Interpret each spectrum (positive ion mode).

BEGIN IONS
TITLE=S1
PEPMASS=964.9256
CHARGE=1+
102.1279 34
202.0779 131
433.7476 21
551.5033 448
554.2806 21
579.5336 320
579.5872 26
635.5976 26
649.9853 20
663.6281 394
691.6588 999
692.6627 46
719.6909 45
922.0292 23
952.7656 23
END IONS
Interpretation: Lipid: TG 58:0 (C61H118O6, [M+NH4]+). Elutes at 14.1 min. Collision energy 23.
Annotated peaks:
551.5033: C35H67O4+
579.5336: C37H71O4+
663.6281: C43H83O4+
691.6588: C45H87O4+
719.6909: C47H91O4+

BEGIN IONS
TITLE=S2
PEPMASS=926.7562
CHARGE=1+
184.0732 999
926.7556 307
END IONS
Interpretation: PC 46:2, C54H104NO8P, [M+H]+; phosphatidylcholine by its class-specific fragments. Elutes at 10.4 min. Collision energy 23.
Annotated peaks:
184.0732: C5H15NO4P+
926.7556: precursor

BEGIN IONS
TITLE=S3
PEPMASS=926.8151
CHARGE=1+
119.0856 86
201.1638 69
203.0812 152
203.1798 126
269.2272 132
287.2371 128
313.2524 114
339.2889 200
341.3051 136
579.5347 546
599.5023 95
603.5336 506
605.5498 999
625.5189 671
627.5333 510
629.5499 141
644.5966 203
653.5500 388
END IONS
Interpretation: Composition C59H108NO6+; not identified further. Elutes at 12.4 min. Collision energy 23.
Annotated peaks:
119.0856: C9H11+
201.1638: C15H21+
203.1798: C15H23+
269.2272: C20H29+
287.2371: C20H31O+
313.2524: C22H33O+
339.2889: C21H39O3+
341.3051: C21H41O3+
579.5347: C37H71O4+
599.5023: C39H67O4+
603.5336: C39H71O4+
605.5498: C39H73O4+
625.5189: C41H69O4+
627.5333: C41H71O4+
629.5499: C41H73O4+
644.5966: C42H78NO3+
653.5500: C43H73O4+

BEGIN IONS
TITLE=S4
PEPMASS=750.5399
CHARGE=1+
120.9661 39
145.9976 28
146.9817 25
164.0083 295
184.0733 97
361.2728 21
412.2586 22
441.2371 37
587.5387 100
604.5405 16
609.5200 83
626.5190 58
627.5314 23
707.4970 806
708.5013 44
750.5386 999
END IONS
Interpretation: Composition C41H78NNaO7P+; not identified further. Likely class: Glycerophospholipids. This ion alone may not settle the call. Elutes at 7.8 min. Collision energy 23.
Annotated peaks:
164.0083: C2H8NNaO4P+
441.2371: C21H39NaO6P+
609.5200: C39H70NaO3+
707.4970: C39H73NaO7P+ (C2H5N lost)
750.5386: precursor

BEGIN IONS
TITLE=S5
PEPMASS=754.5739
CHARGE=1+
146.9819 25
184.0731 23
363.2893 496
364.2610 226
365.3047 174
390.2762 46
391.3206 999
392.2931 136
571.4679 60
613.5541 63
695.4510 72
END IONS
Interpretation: C43H81NO7P+; most likely C43H80NO7P as [M+H]+. No structure assigned. Likely class: Glycerophospholipids. Elutes at 8.0 min. Collision energy 23.
Annotated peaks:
363.2893: C23H39O3+
364.2610: C18H39NO4P+
365.3047: C23H41O3+
390.2762: C20H41NO4P+
391.3206: C25H43O3+
392.2931: C20H43NO4P+
613.5541: C41H73O3+

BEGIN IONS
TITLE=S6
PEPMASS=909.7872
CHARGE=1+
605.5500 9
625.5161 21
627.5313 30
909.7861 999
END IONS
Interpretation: C57H106NaO6+; most likely C57H106O6 as [M+Na]+. No structure assigned. Likely class: Glycerolipids. Elutes at 12.7 min. Collision energy 23.
Annotated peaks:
605.5500: C39H73O4+
625.5161: C39H70NaO4+
627.5313: C39H72NaO4+
909.7861: precursor

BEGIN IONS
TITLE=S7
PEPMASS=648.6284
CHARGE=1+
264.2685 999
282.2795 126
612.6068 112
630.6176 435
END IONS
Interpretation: C42H82NO3+; most likely C42H81NO3 as [M+H]+. No structure assigned. Likely class: Sphingolipids. Elutes at 8.9 min. Collision energy 23.
Annotated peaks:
264.2685: C18H34N+
282.2795: C18H36NO+
612.6068: C42H78NO+ (2 H2O lost)
630.6176: C42H80NO2+ (H2O lost)

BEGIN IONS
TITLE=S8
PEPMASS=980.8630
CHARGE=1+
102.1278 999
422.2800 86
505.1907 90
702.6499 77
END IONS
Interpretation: Composition C63H114NO6+; not identified further. Likely class: Glycerolipids. Elutes at 20.8 min. Collision energy 23.

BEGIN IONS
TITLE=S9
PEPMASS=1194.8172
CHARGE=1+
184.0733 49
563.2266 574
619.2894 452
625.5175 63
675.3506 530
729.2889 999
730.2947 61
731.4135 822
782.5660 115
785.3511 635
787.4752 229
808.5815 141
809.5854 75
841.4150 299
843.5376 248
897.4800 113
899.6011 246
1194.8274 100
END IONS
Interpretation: C73H108O12, seen as [M+NH4]+; assigned to Antioxidant 1010, CC(C)(C)c1cc(CCC(=O)OCC(COC(=O)CCc2cc(C(C)(C)C)c(O)c(C(C)(C)C)c2)(COC(=O)CCc2cc(C(C)(C)C)c(O)c(C(C)(C)C)c2)COC(=O)CCc2cc(C(C)(C)C)c(O)c(C(C)(C)C)c2)cc(C(C)(C)C)c1O. Elutes at 7.8 min. Collision energy 23.
Annotated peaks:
675.3506: C40H51O9+
729.2889: C41H45O12+
731.4135: C44H59O9+
785.3511: C45H53O12+
809.5854: C57H77O3+
841.4150: C49H61O12+
897.4800: C53H69O12+
899.6011: C56H83O9+
1194.8274: precursor

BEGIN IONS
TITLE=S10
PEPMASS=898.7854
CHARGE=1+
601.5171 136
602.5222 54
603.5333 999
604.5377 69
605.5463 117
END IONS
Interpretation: C57H104NO6+; most likely C57H100O6 as [M+NH4]+. No structure assigned. Likely class: Glycerolipids. Elutes at 15.3 min. Collision energy 23.
Annotated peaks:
601.5171: C39H69O4+
603.5333: C39H71O4+

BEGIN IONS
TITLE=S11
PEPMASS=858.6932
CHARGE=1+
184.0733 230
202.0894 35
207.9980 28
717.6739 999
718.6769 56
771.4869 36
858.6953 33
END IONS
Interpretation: Composition C49H97NO8P+; not identified further. Elutes at 9.7 min. Collision energy 23.
Annotated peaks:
184.0733: C5H15NO4P+
717.6739: C47H89O4+
858.6953: precursor

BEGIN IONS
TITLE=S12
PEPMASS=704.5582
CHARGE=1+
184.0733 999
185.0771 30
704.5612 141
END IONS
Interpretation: C39H79NO7P+; most likely C39H78NO7P as [M+H]+. No structure assigned. Elutes at 7.5 min. Collision energy 23.
Annotated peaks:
184.0733: C5H15NO4P+
704.5612: precursor

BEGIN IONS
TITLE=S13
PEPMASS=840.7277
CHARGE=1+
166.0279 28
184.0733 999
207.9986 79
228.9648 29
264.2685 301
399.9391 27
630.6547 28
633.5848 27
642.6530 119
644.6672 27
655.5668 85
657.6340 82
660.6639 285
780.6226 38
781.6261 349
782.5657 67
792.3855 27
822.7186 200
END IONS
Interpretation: Lipid: HexCer 18:1;O2/26:0 (C50H97NO8, [M+H]+). Double-bond positions are not determined. Elutes at 9.1 min. Collision energy 23.
Annotated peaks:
264.2685: C18H34N+
642.6530: C44H84NO+
660.6639: C44H86NO2+
822.7186: C50H96NO7+ (H2O lost)

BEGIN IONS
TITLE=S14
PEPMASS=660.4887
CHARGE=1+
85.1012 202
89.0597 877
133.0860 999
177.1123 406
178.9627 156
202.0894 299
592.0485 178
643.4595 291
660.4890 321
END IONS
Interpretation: C32H70NO12+; most likely C32H66O12 as [M+NH4]+. No structure assigned. Elutes at 26.6 min. Collision energy 23.
Annotated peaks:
85.1012: C6H13+
89.0597: C4H9O2+
133.0860: C6H13O3+
177.1123: C8H17O4+
660.4890: precursor
Structure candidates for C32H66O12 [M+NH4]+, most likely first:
0.44 CCCCCCCCCCOCCOCCOCCOCCOCCOCCOCCOCCOCCOCCOCCO
0.56 not listed

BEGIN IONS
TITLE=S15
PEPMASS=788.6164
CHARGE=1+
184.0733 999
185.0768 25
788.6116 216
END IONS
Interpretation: C44H87NO8P+; most likely C44H86NO8P as [M+H]+. No structure assigned. Likely class: Glycerophospholipids. Elutes at 21.8 min. Collision energy 23.
Annotated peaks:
184.0733: C5H15NO4P+
788.6116: precursor

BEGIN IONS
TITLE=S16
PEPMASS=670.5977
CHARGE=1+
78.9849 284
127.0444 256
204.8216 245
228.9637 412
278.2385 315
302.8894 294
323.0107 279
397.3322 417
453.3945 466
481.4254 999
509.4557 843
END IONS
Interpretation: C40H80NO6+; most likely C40H76O6 as [M+NH4]+. No structure assigned. Likely class: Glycerolipids. Elutes at 16.7 min. Collision energy 23.
Annotated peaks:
397.3322: C24H45O4+
453.3945: C28H53O4+
481.4254: C30H57O4+
509.4557: C32H61O4+

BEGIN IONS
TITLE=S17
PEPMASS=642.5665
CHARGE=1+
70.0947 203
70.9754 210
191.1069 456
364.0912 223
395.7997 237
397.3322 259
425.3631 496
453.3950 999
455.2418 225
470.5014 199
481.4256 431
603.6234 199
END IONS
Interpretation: C38H76NO6+; most likely C38H72O6 as [M+NH4]+. No structure assigned. Likely class: Glycerolipids. Elutes at 10.4 min. Collision energy 23.
Annotated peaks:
191.1069: C12H15O2+
397.3322: C24H45O4+
425.3631: C26H49O4+
453.3950: C28H53O4+
481.4256: C30H57O4+

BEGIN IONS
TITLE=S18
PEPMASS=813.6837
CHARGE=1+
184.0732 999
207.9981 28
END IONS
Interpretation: C47H94N2O6P+; most likely C47H93N2O6P as [M+H]+. No structure assigned. Likely class: Sphingolipids. Elutes at 8.8 min. Collision energy 23.
Annotated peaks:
184.0732: C5H15NO4P+

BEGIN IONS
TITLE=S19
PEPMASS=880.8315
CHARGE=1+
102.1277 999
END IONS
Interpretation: Composition C55H110NO6+; not identified further. Elutes at 11.7 min. Collision energy 23.

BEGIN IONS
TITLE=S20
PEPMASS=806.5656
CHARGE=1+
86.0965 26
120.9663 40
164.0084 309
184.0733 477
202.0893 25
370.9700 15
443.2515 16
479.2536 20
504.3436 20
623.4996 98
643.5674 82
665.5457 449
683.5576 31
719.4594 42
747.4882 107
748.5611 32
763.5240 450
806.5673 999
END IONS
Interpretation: Composition C44H82NNaO8P+; not identified further. Elutes at 8.1 min. Collision energy 23.
Annotated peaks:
86.0965: C5H12N+
164.0084: C2H8NNaO4P+
479.2536: C24H41NaO6P+
643.5674: C42H75O4+
748.5611: C42H80NNaO6P+ (C2H2O2 lost)
763.5240: C42H77NaO8P+ (C2H5N lost)
806.5673: precursor

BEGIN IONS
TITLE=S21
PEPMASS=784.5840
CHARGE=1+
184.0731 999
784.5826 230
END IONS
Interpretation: C44H83NO8P+; most likely C44H82NO8P as [M+H]+. No structure assigned. Elutes at 7.5 min. Collision energy 23.
Annotated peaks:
184.0731: C5H15NO4P+
784.5826: precursor

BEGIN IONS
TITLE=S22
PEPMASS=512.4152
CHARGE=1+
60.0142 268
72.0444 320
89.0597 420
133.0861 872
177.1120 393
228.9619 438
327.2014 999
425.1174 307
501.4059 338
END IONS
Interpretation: Composition C26H58NO8+; not identified further. Likely class: Organooxygen compounds. Elutes at 26.8 min. Collision energy 23.
Annotated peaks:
89.0597: C4H9O2+
133.0861: C6H13O3+
177.1120: C8H17O4+
327.2014: C14H31O8+

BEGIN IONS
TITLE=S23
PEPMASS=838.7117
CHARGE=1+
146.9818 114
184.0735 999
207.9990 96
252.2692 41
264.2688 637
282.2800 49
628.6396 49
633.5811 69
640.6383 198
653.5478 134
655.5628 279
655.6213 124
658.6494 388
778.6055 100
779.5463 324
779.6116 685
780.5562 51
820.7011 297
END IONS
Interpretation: [M+H]+ of HexCer 18:1;O2/26:1, C50H95NO8 (rule-based lipid annotation). Double-bond positions are not determined. Elutes at 8.7 min. Collision energy 23.
Annotated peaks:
252.2692: C17H34N+
264.2688: C18H34N+
282.2800: C18H36NO+
628.6396: C43H82NO+
633.5811: C41H77O4+
640.6383: C44H82NO+
655.6213: C41H83O5+
658.6494: C44H84NO2+
820.7011: C50H94NO7+ (H2O lost)

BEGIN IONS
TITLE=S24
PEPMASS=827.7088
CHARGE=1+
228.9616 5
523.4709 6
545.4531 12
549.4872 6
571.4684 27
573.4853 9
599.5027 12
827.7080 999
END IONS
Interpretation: C51H96NaO6+; most likely C51H96O6 as [M+Na]+. No structure assigned. Likely class: Glycerolipids. Elutes at 11.8 min. Collision energy 23.
Annotated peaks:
545.4531: C33H62NaO4+
549.4872: C35H65O4+
571.4684: C35H64NaO4+
573.4853: C35H66NaO4+
599.5027: C37H68NaO4+
827.7080: precursor

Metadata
Sample origin: Homo sapiens
Acquired on: Thermo Orbitrap Exploris 240
Material: cultured fibroblast cells
Treatment: HCMV infection (TB40/E-GFP)
Strain: HFF-hTERT fibroblasts
Time: 72 hours post infection
Run details: chromatography: Reversed phase; Phenomenex Kinetex C18 (100 x 2.1mm,2.6um); sample source: Primary human fibroblast cells (HFF)
Title: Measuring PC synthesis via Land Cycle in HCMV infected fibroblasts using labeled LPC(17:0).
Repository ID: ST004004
